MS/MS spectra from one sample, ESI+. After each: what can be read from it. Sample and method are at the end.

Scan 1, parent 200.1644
67.0539	223	C5H7+
81.0696	904	C6H9+
85.0646	348	C5H9O+
95.0853	999	C7H11+
128.9506	296
146.9611	301
147.1167	563	C11H15+
165.1274	486	C11H17O+
182.1538	285	C11H20NO+
200.1643	252	C11H22NO2+ precursor
Result: The ion is C11H22NO2+. (p = 0.96). Observed at 5.5 min.

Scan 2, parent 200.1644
85.0645	197	C5H9O+
147.1166	629	C11H15+
158.9607	149
165.1272	840	C11H17O+
176.9718	412
177.8552	51
182.1174	59
182.1537	520	C11H20NO+
183.1378	999	C11H19O2+
194.9823	56
Result: The ion is C11H22NO2+. (p = 0.95). Observed at 5.5 min.

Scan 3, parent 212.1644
149.1324	73	C11H17+
159.1169	49	C12H15+
166.1592	280	C11H20N+
167.1431	39	C11H19O+
177.1276	71	C12H17O+
184.1695	49	C11H22NO+
194.1540	587	C12H20NO+
195.1381	101	C12H19O2+
212.1646	999	C12H22NO2+ precursor
Result: The ion is C12H22NO2+. (p = 1.00). Observed at 5.6 min.
Ranked candidates for C12H21NO2 [M+H]+: 0.45 azacyclotridecane-2,13-dione, O=C1CCCCCCCCCCC(=O)N1 | 0.04 3-heptylpiperidine-2,6-dione, CCCCCCCC1CCC(=O)NC1=O | 0.51 something else

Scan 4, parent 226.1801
163.1481	35	C12H19+
173.1323	20	C13H17+
180.1747	280	C12H22N+
181.1586	21	C12H21O+
190.1590	26	C13H20N+
198.1853	49	C12H24NO+
208.1695	402	C13H22NO+
226.1801	999	C13H24NO2+ precursor
Result: The ion is C13H24NO2+. (p = 0.99). Observed at 6.1 min.

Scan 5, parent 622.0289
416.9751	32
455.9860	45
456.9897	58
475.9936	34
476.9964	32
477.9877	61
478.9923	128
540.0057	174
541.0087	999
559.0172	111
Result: No annotation. Observed at 6.2 min.

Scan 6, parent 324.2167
111.0807	187	C7H11O+
139.0758	182	C8H11O2+
155.1067	999	C9H15O2+
169.1223	577	C10H17O2+
170.1176	307	C9H16NO2+
181.0865	215	C10H13O3+
236.1256	732
271.1693	242	C18H23O2+
289.1796	506	C18H25O3+
307.1917	216
Result: The ion is C18H30NO4+. (p = 0.98). Observed at 6.2 min.

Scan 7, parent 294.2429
93.0697	218	C7H9+
95.0853	259	C7H11+
107.0854	223	C8H11+
121.1011	355	C9H13+
135.1168	219	C10H15+
139.1117	238	C9H15O+
165.1275	521	C11H17O+
179.1429	223	C12H19O+
277.2163	999	C18H29O2+
294.2430	308	C18H32NO2+ precursor
Result: The ion is C18H32NO2+. (p = 1.00). Observed at 6.4 min.

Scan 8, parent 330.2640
81.0697	342	C6H9+
95.0854	338	C7H11+
107.0854	331	C8H11+
109.1011	529	C8H13+
121.1012	573	C9H13+
125.0960	385	C8H13O+
135.1168	468	C10H15+
139.1116	533	C9H15O+
179.1430	333	C12H19O+
277.2162	999	C18H29O2+
Result: The ion is C18H36NO4+. (p = 1.00). Observed at 6.5 min.

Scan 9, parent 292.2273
145.1013	170	C11H13+
159.1169	157	C12H15+
177.1274	215	C12H17O+
183.1168	100
187.1119	138
193.1225	178	C12H17O2+
247.2057	657	C17H27O+
257.1902	308	C18H25O+
275.2007	999	C18H27O2+
292.2273	359	C18H30NO2+ precursor
Result: The ion is C18H30NO2+. (p = 1.00). Observed at 6.5 min.

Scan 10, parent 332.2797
172.1333	151	C9H18NO2+
186.1486	98	C10H20NO2+
202.1438	39
278.2478	95	C18H32NO+
279.2328	36
296.2585	999	C18H34NO2+
314.2691	408	C18H36NO3+
Result: C18H38NO4+; most likely C18H37NO4 as [M+H]+. No structure assigned. (p = 0.93). Observed at 6.6 min.

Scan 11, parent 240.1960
135.1169	63	C10H15+
177.1638	54	C13H21+
187.1481	57	C14H19+
194.1904	145	C13H24N+
205.1588	230	C14H21O+
212.2012	35
222.1854	256	C14H24NO+
223.1693	999	C14H23O2+
240.1958	740	C14H26NO2+ precursor
Result: The ion is C14H26NO2+. (p = 0.96). Observed at 6.6 min.

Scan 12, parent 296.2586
81.0697	797	C6H9+
85.1010	825	C6H13+
95.0854	966	C7H11+
109.1011	873	C8H13+
113.0960	941	C7H13O+
121.1011	509	C9H13+
133.1012	564	C10H13+
135.1169	670	C10H15+
153.1275	999	C10H17O+
279.2318	741	C18H31O2+
Result: The ion is C18H34NO2+. (p = 1.00). Observed at 6.6 min.

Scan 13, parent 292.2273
131.0854	133	C10H11+
145.1012	224	C11H13+
159.1167	161	C12H15+
163.1116	125	C11H15O+
191.1429	370	C13H19O+
229.1951	121	C17H25+
247.2054	334	C17H27O+
257.1898	334	C18H25O+
275.2004	999	C18H27O2+
292.2270	471	C18H30NO2+ precursor
Result: The ion is C18H30NO2+. (p = 1.00). Observed at 6.6 min.

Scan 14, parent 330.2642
95.0853	967	C7H11+
107.0853	491	C8H11+
109.1010	690	C8H13+
121.1011	957	C9H13+
125.0961	968	C8H13O+
153.0910	762	C9H13O2+
159.1016	464	C8H15O3+
179.1431	909	C12H19O+
259.2057	491	C18H27O+
277.2163	999	C18H29O2+
Result: The ion is C18H36NO4+. (p = 1.00). Observed at 6.7 min.

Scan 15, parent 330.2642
172.1335	132	C9H18NO2+
184.1333	232	C10H18NO2+
188.1283	409	C9H18NO3+
259.2060	147	C18H27O+
276.2325	122	C18H30NO+
277.2163	339	C18H29O2+
294.2430	999	C18H32NO2+
295.2272	127	C18H31O3+
312.2537	152	C18H34NO3+
313.2377	364	C18H33O4+
Result: The ion is C18H36NO4+. (p = 1.00). Observed at 6.7 min.

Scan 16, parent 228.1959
67.0540	159	C5H7+
81.0697	352	C6H9+
83.0854	328	C6H11+
95.0854	999	C7H11+
97.1011	242	C7H13+
109.1011	652	C8H13+
133.1013	193	C10H13+
175.1483	416	C13H19+
193.1588	148	C13H21O+
210.1853	370	C13H24NO+
Result: The ion is C13H26NO2+. Class: Fatty Acyls. (p = 1.00). Observed at 6.7 min.

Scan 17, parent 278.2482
81.0697	533	C6H9+
95.0854	569	C7H11+
109.1011	455	C8H13+
123.1168	289	C9H15+
135.1169	323	C10H15+
149.1325	284	C11H17+
163.1484	343	C12H19+
243.2108	799	C18H27+
261.2214	999	C18H29O+
278.2480	571	C18H32NO+ precursor
Result: The ion is C18H32NO+. (p = 0.98). Observed at 6.8 min.

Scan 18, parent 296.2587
57.0697	444	C4H9+
81.0697	580	C6H9+
95.0854	698	C7H11+
107.0854	489	C8H11+
109.1011	712	C8H13+
121.1011	787	C9H13+
127.1117	967	C8H15O+
135.1169	999	C10H15+
149.1326	446	C11H17+
233.2264	542	C17H29+
Result: The ion is C18H34NO2+. (p = 1.00). Observed at 6.8 min.

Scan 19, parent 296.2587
135.1168	56	C10H15+
233.2264	173	C17H29+
243.2107	122	C18H27+
247.1692	38
261.2214	280	C18H29O+
264.1959	51
278.2480	70	C18H32NO+
279.1957	57
279.2319	999	C18H31O2+
Result: The ion is C18H34NO2+. (p = 0.99). Observed at 6.8 min.

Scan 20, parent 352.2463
81.0184	40	CH5O4+
94.0262	39	C3H5NNaO+
194.1154	87	C9H17NNaO2+
196.0947	78	C8H15NNaO3+
220.1309	38	C11H19NNaO2+
222.1464	43	C11H21NNaO2+
224.1258	746	C10H19NNaO3+
264.1573	58	C13H23NNaO3+
278.1728	416	C14H25NNaO3+
352.2460	999	C18H35NNaO4+ precursor
Result: The ion is C18H35NNaO4+. Another ion of the same compound would help confirm this. (p = 0.91). Observed at 6.8 min.

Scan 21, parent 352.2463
194.1151	170	C9H17NNaO2+
196.0943	62	C8H15NNaO3+
222.1465	55	C11H21NNaO2+
224.1256	999	C10H19NNaO3+
252.1566	47	C12H23NNaO3+
264.1568	61	C13H23NNaO3+
278.1726	194	C14H25NNaO3+
282.1598	40
334.2354	115	C18H33NNaO3+
Result: The ion is C18H35NNaO4+. Another ion of the same compound would help confirm this. (p = 0.93). Observed at 6.8 min.

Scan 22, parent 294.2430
93.0697	327	C7H9+
95.0853	422	C7H11+
109.1010	288	C8H13+
119.0854	350	C9H11+
121.1011	585	C9H13+
135.1168	299	C10H15+
137.0961	643	C9H13O+
139.1117	596	C9H15O+
277.2162	999	C18H29O2+
294.2431	372	C18H32NO2+ precursor
Result: The ion is C18H32NO2+. (p = 0.98). Observed at 6.9 min.

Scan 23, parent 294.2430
161.1326	32
170.1178	39
175.1482	34
184.1333	76	C10H18NO2+
231.2107	31
241.1951	81	C18H25+
259.2057	193	C18H27O+
276.2322	237	C18H30NO+
277.2163	999	C18H29O2+
Result: The ion is C18H32NO2+. (p = 1.00). Observed at 6.9 min.

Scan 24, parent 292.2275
131.0856	96	C10H11+
145.1012	178	C11H13+
149.0961	90	C10H13O+
159.1168	109	C12H15+
179.1429	78	C12H19O+
229.1950	270	C17H25+
247.2056	999	C17H27O+
257.1901	224	C18H25O+
275.2005	905	C18H27O2+
292.2268	185	C18H30NO2+ precursor
Result: The ion is C18H30NO2+. (p = 1.00). Observed at 6.9 min.

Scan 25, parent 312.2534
179.1067	161
277.2159	125	C18H29O2+
294.2428	999	C18H32NO2+
295.2276	95
Result: The ion is C18H34NO3+. (p = 1.00). Observed at 7.0 min.

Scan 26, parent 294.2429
81.0697	112	C6H9+
95.0854	109	C7H11+
121.1012	115	C9H13+
137.0962	94	C9H13O+
151.1118	277	C10H15O+
165.1275	113	C11H17O+
179.1432	122	C12H19O+
221.1537	110	C14H21O2+
277.2163	999	C18H29O2+
294.2428	277	C18H32NO2+ precursor
Result: The ion is C18H32NO2+. (p = 0.99). Observed at 7.0 min.

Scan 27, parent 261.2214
81.0696	97	C6H9+
93.0696	137	C7H9+
95.0853	105	C7H11+
107.0854	105	C8H11+
121.1010	183	C9H13+
135.1167	191	C10H15+
149.1323	128	C11H17+
163.1481	148	C12H19+
243.2106	376	C18H27+
261.2213	999	C18H29O+ precursor
Result: The ion is C18H29O+. (p = 1.00). Observed at 7.1 min.

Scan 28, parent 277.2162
81.0697	179	C6H9+
93.0697	162	C7H9+
95.0490	490	C6H7O+
95.0854	178	C7H11+
107.0854	160	C8H11+
109.1011	297	C8H13+
121.1012	162	C9H13+
165.1275	999	C11H17O+
179.1431	162	C12H19O+
277.2162	987	C18H29O2+ precursor
Result: The ion is C18H29O2+. (p = 1.00). Observed at 7.1 min.

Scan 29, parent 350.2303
81.0183	57	CH5O4+
94.0261	33	C3H5NNaO+
113.0081	23
180.0995	34	C8H15NNaO2+
194.1152	26
220.1307	24
276.1570	698	C14H23NNaO3+
290.1726	155	C15H25NNaO3+
332.2194	33	C18H31NNaO3+
350.2300	999	C18H33NNaO4+ precursor
Result: C18H33NNaO4+; most likely C18H33NO4 as [M+Na]+. No structure assigned. (p = 0.96). Observed at 7.1 min.

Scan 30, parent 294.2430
93.0696	149	C7H9+
95.0852	158	C7H11+
121.1010	166	C9H13+
139.1117	425	C9H15O+
151.1117	222	C10H15O+
165.1273	272	C11H17O+
249.2212	183	C17H29O+
259.2056	154	C18H27O+
277.2161	999	C18H29O2+
294.2423	321	C18H32NO2+ precursor
Result: Best ion formula, uncertain: C18H32NO2+. (p = 0.88). Observed at 7.1 min.

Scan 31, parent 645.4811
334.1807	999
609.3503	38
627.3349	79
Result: Unassigned. Observed at 7.2 min.

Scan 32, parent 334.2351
180.0998	42	C8H15NNaO2+
194.1150	171	C9H17NNaO2+
195.0624	31
208.1311	44	C10H19NNaO2+
220.1309	138	C11H19NNaO2+
234.1464	999	C12H21NNaO2+
250.1420	64
316.2267	81
317.2118	75
334.2359	43	C18H33NNaO3+ precursor
Result: The ion is C18H33NNaO3+. Another ion of the same compound would help confirm this. (p = 0.98). Observed at 7.2 min.

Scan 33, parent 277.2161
81.0697	152	C6H9+
95.0490	417	C6H7O+
95.0853	191	C7H11+
109.1011	212	C8H13+
135.1169	153	C10H15+
147.1170	170	C11H15+
151.1118	150	C10H15O+
165.1274	696	C11H17O+
179.1432	451	C12H19O+
277.2163	999	C18H29O2+ precursor
Result: The ion is C18H29O2+. (p = 1.00). Observed at 7.2 min.

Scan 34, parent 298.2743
69.0697	501	C5H9+
81.0697	790	C6H9+
83.0853	743	C6H11+
95.0853	999	C7H11+
97.1010	800	C7H13+
109.1010	689	C8H13+
123.1168	476	C9H15+
141.1274	435	C9H17O+
155.1431	435	C10H19O+
245.2263	454	C18H29+
Result: The ion is C18H36NO2+. (p = 1.00). Observed at 7.4 min.

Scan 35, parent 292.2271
159.1168	80	C12H15+
163.1117	105	C11H15O+
170.1176	73	C9H16NO2+
177.1274	157	C12H17O+
184.1331	147	C10H18NO2+
194.1539	73	C12H20NO+
239.1793	95	C18H23+
257.1900	305	C18H25O+
274.2166	246	C18H28NO+
275.2004	999	C18H27O2+
Result: The ion is C18H30NO2+. (p = 1.00). Observed at 7.4 min.

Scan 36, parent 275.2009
95.0490	85	C6H7O+
107.0490	87	C7H7O+
131.0856	89	C10H11+
149.0961	107	C10H13O+
177.1275	109	C12H17O+
179.1431	999	C12H19O+
231.1743	329	C16H23O+
247.2056	434	C17H27O+
257.1900	87	C18H25O+
275.2006	948	C18H27O2+ precursor
Result: The ion is C18H27O2+. (p = 0.99) Co-elutes with scan 35, which gives this ion as a fragment: possibly formed in the source. Observed at 7.4 min.

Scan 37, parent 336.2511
180.0995	100	C8H15NNaO2+
181.1028	8
194.1151	91	C9H17NNaO2+
195.1186	8
208.1307	19	C10H19NNaO2+
224.1257	10	C10H19NNaO3+
336.2506	999	C18H35NNaO3+ precursor
Result: The ion is C18H35NNaO3+. Another ion of the same compound would help confirm this. (p = 0.98). Observed at 7.5 min.

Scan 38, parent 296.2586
81.0696	733	C6H9+
95.0852	999	C7H11+
107.0853	483	C8H11+
109.1009	770	C8H13+
121.1010	727	C9H13+
127.1116	472	C8H15O+
135.1167	889	C10H15+
153.1273	671	C10H17O+
261.2210	576	C18H29O+
279.2315	708	C18H31O2+
Result: The ion is C18H34NO2+. (p = 0.98). Observed at 7.5 min.

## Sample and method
Species: Cyanobacteria
Acquired on: LTQ Orbitrap Elite
Study design: High-resolution MS2 and MS3 fragmentation experiments on the cyanobacterial natural product toronamide, acquired in targeted and data-dependent modes with HCD and CID. The runs compare acquisition methods rather than biological conditions.
Preparation in this study: LTQ Orbitrap Elite, high-resolution Orbitrap readout; targeted and DDA MS2 and MS3 with HCD and CID fragmentation.
Material: toronamide
Run type: standard
Method: MS2 CID and HCD
Data set: Toronamide high-resolution MS2 and MS3
